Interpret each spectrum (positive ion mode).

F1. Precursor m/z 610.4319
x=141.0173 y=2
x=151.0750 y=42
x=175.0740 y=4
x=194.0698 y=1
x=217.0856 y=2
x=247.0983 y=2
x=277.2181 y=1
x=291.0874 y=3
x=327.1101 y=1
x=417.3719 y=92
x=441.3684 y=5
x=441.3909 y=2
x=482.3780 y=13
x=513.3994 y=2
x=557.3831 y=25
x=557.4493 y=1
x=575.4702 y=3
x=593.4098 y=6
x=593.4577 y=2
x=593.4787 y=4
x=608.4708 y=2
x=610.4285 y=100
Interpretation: Likely formula C34H56O8 ([M+NH4]+, ion C34H60NO8+). Estimated probability 1.00. Eluted at 3.1 min.
Structure candidates for C34H56O8 [M+NH4]+, most likely first: 0.19 Cc1c(OC2OC(C(=O)O)C(O)C(O)C2O)cc2c(c1C)OC(C)(CCCC(C)CCCC(C)CCCC(C)C)CC2 (in silico); 0.81 something else
Peak formulas, by exact mass: 151.0750 = C9H11O2+; 417.3719 = C28H49O2+; 557.3831 = C34H53O6+; 593.4098 = C34H57O8+; 610.4285 = C34H60NO8+ precursor

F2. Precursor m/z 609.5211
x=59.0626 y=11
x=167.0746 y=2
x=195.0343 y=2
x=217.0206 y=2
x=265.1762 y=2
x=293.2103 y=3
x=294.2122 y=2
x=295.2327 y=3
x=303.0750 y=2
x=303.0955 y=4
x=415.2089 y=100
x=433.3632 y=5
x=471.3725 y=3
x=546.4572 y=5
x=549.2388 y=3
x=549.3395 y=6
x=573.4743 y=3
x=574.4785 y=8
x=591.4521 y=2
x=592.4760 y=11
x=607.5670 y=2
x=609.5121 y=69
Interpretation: Unknown. Eluted at 3.2 min.

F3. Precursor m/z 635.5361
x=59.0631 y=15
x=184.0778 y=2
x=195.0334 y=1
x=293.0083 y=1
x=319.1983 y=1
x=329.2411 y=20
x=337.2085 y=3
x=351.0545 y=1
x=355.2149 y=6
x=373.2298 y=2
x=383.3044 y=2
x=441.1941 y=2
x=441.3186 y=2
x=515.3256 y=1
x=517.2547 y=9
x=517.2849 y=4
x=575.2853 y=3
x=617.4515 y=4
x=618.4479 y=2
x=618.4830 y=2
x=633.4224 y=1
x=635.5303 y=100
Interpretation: Not annotated. Eluted at 3.3 min.

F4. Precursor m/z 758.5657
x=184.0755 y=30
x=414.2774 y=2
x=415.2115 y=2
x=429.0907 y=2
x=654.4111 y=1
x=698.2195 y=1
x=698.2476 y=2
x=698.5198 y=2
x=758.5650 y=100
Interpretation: Level 3: PC 34:2 | C42H80NO8P | [M+H]+. Eluted at 3.4 min.
Peak formulas, by exact mass: 184.0755 = C12H10NO+; 758.5650 = C42H81NO8P+ precursor

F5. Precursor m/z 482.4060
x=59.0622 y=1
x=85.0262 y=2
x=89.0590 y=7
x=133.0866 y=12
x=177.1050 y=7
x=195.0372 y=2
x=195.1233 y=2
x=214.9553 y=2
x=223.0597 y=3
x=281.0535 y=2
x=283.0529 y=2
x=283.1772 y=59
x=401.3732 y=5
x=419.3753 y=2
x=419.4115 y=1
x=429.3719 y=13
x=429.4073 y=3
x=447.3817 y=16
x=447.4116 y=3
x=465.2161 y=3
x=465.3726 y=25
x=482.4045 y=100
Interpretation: Likely formula C25H52O7 ([M+NH4]+, ion C25H56NO7+). Estimated probability 0.93. Eluted at 3.5 min.
Structure candidates for C25H52O7 [M+NH4]+, most likely first: 0.20 CCCCCCCCCCCCCOCCOCCOCCOCCOCCOCCO; 0.05 CCCCCCCCCCCC(C)OCCOCCOCCOCCOCCOCCO (in silico); 0.75 something else
Peak formulas, by exact mass: 195.1233 = C8H19O5+; 283.1772 = C12H27O7+; 482.4045 = C25H56NO7+ precursor

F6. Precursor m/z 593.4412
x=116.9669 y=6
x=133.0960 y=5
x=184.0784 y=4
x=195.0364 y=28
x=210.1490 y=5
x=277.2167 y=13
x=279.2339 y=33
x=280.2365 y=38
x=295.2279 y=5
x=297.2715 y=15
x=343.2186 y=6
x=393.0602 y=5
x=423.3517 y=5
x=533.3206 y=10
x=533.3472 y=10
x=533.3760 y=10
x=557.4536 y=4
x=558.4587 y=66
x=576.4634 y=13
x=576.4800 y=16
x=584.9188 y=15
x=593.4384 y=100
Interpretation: No annotation. Eluted at 3.7 min.

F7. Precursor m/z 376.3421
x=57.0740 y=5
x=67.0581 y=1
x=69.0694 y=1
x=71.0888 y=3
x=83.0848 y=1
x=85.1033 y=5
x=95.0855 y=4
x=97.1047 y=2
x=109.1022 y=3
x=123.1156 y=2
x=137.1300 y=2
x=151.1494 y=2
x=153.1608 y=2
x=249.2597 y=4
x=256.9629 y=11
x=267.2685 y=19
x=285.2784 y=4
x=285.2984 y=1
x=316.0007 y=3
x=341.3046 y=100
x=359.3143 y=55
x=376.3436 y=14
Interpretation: Likely formula C21H42O4 ([M+NH4]+, ion C21H46NO4+). Class: Glycerolipids. Estimated probability 0.99. Eluted at 3.8 min.
Peak formulas, by exact mass: 249.2597 = C18H33+; 267.2685 = C18H35O+; 285.2784 = C18H37O2+; 341.3046 = C21H41O3+; 359.3143 = C21H43O4+; 376.3436 = C21H46NO4+ precursor

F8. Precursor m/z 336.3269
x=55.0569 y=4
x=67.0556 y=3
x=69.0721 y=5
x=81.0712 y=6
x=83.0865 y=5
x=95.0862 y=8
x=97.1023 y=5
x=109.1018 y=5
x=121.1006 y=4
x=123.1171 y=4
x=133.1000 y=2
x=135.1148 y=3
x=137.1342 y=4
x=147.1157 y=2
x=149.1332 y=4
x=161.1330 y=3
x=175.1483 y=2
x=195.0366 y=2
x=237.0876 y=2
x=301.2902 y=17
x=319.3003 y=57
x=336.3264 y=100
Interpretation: Ion formula C22H42NO+; adduct and structure open. Estimated probability 0.99. Eluted at 3.9 min.
Peak formulas, by exact mass: 67.0556 = C5H7+; 81.0712 = C6H9+; 83.0865 = C6H11+; 95.0862 = C7H11+; 97.1023 = C7H13+; 109.1018 = C8H13+; 121.1006 = C9H13+; 123.1171 = C9H15+; 149.1332 = C11H17+; 161.1330 = C12H17+; 175.1483 = C13H19+; 301.2902 = C22H37+; 319.3003 = C22H39O+; 336.3264 = C22H42NO+ precursor

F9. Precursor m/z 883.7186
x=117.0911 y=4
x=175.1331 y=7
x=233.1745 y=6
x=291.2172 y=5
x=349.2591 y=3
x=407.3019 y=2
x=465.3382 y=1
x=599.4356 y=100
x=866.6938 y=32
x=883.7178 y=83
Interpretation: Unassigned. Eluted at 4.5 min.

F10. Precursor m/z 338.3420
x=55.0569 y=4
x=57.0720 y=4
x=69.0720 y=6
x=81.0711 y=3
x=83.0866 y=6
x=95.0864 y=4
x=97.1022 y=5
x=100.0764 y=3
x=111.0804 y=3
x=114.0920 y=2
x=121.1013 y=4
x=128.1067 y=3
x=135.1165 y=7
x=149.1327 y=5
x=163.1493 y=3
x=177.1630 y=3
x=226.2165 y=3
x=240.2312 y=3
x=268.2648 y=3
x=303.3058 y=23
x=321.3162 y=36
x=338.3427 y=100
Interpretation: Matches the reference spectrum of FA 22:1 amide: C22H43NO, ion [M+H]+. The chain is known only by its carbons and double bonds. Class: fatty acid amide. Eluted at 4.6 min.
Peak formulas, by exact mass: 81.0711 = C6H9+; 83.0866 = C6H11+; 95.0864 = C7H11+; 97.1022 = C7H13+; 100.0764 = C5H10NO+; 111.0804 = C7H11O+; 114.0920 = C6H12NO+; 121.1013 = C9H13+; 128.1067 = C7H14NO+; 135.1165 = C10H15+; 149.1327 = C11H17+; 163.1493 = C12H19+; 177.1630 = C13H21+; 226.2165 = C14H28NO+; 240.2312 = C15H30NO+; 303.3058 = C22H39+; 321.3162 = C22H41O+; 338.3427 = C22H44NO+ precursor

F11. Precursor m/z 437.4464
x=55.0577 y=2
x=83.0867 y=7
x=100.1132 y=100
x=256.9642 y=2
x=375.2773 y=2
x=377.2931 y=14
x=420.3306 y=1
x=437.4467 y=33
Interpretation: Likely formula C28H56N2O ([M+H]+, ion C28H57N2O+). Estimated probability 0.95. Eluted at 4.6 min.
Peak formulas, by exact mass: 83.0867 = C6H11+; 100.1132 = C6H14N+; 437.4467 = C28H57N2O+ precursor

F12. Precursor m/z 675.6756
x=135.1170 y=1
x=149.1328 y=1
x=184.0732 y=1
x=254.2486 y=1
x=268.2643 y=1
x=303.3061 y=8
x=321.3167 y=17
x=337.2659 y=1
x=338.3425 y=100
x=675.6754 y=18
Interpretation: Ion formula C44H87N2O2+; adduct and structure open. Class: Fatty Acyls. Estimated probability 0.98. Eluted at 4.6 min.
Peak formulas, by exact mass: 303.3061 = C22H39+; 321.3167 = C22H41O+; 338.3425 = C22H44NO+; 675.6754 = C44H87N2O2+ precursor

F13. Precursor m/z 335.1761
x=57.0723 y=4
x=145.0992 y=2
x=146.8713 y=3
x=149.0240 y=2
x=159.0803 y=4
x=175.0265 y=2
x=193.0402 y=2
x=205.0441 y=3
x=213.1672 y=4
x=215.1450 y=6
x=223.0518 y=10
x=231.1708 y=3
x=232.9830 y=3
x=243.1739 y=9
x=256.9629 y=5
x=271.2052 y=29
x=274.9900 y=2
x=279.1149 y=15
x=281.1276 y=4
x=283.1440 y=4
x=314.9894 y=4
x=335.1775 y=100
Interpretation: No annotation. Eluted at 4.7 min.

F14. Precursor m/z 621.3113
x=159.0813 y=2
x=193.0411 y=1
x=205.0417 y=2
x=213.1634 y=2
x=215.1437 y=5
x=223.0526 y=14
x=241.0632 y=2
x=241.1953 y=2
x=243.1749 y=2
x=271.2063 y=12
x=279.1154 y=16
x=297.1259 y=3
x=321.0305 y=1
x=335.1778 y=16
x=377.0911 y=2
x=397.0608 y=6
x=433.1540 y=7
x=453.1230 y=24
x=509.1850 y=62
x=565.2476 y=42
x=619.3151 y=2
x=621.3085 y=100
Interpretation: Likely formula C33H50O7P2 ([M+H]+, ion C33H51O7P2+). Class: Benzene and substituted derivatives. Estimated probability 0.95. Eluted at 4.8 min.
Structure candidates for C33H50O7P2 [M+H]+, most likely first: 0.30 CC(C)(C)c1ccc(OP2OCC3(CO2)COP(=O)(Oc2ccc(C(C)(C)C)cc2C(C)(C)C)OC3)c(C(C)(C)C)c1; 0.04 CC(C)(C)c1ccc(OP2(=O)OCC3(CO2)COP(=O)(c2ccc(C(C)(C)C)cc2C(C)(C)C)OC3)c(C(C)(C)C)c1 (in silico); 0.66 something else
Peak formulas, by exact mass: 215.1437 = C15H19O+; 223.0526 = C11H12O3P+; 271.2063 = C19H27O+; 397.0608 = C17H19O7P2+; 433.1540 = C19H31O7P2+; 453.1230 = C21H27O7P2+; 509.1850 = C25H35O7P2+; 565.2476 = C29H43O7P2+; 621.3085 = C33H51O7P2+ precursor

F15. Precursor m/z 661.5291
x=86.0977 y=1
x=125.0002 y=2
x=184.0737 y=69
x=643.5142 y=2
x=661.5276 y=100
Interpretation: Likely formula C36H73N2O6P ([M+H]+, ion C36H74N2O6P+). Class: Sphingolipids. Estimated probability 0.99. Eluted at 4.8 min.
Peak formulas, by exact mass: 184.0737 = C5H15NO4P+; 661.5276 = C36H74N2O6P+ precursor

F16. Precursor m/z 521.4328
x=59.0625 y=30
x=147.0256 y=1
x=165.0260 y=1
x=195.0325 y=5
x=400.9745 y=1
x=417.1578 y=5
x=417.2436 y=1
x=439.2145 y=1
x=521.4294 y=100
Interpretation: Unassigned. Eluted at 5.1 min.

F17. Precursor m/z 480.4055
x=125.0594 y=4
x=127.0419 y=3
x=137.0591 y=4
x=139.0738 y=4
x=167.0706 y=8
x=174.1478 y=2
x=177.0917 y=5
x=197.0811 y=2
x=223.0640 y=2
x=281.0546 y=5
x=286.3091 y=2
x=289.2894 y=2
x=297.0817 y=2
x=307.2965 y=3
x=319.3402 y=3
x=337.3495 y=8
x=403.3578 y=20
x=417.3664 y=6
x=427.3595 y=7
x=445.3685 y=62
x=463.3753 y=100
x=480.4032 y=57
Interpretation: Ion formula C29H54NO4+; adduct and structure open. Estimated probability 1.00. Eluted at 5.1 min.
Peak formulas, by exact mass: 167.0706 = C9H11O3+; 177.0917 = C11H13O2+; 337.3495 = C23H45O+; 403.3578 = C27H47O2+; 427.3595 = C29H47O2+; 445.3685 = C29H49O3+; 463.3753 = C29H51O4+; 480.4032 = C29H54NO4+ precursor

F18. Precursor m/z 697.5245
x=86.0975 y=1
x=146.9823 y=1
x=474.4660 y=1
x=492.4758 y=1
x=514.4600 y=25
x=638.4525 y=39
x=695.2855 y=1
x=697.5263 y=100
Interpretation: Lipid SM 32:1;O2 (C37H75N2O6P, [M+Na]+); chains and positions are not fixed. Estimated probability 0.96. Eluted at 5.1 min.
Peak formulas, by exact mass: 638.4525 = C34H66NNaO6P+; 697.5263 = C37H75N2NaO6P+ precursor

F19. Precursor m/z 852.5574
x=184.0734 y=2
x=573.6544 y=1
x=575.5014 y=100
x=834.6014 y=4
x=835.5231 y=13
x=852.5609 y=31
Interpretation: phosphatidylinositol; PI 34:2; C43H79O13P; [M+NH4]+. Eluted at 5.4 min.
Peak formulas, by exact mass: 575.5014 = C37H67O4+; 852.5609 = C43H83NO13P+ precursor

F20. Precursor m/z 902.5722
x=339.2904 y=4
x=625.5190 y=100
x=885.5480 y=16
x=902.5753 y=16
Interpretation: Likely formula C47H81O13P ([M+NH4]+, ion C47H85NO13P+). Class: Glycerophospholipids. Estimated probability 1.00. Eluted at 5.4 min.
Peak formulas, by exact mass: 339.2904 = C21H39O3+; 885.5480 = C47H82O13P+; 902.5753 = C47H85NO13P+ precursor

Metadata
Sample origin: Homo sapiens
Clinical group: healthy control
Method: positive mode QTOF
Material: fasted plasma
Project: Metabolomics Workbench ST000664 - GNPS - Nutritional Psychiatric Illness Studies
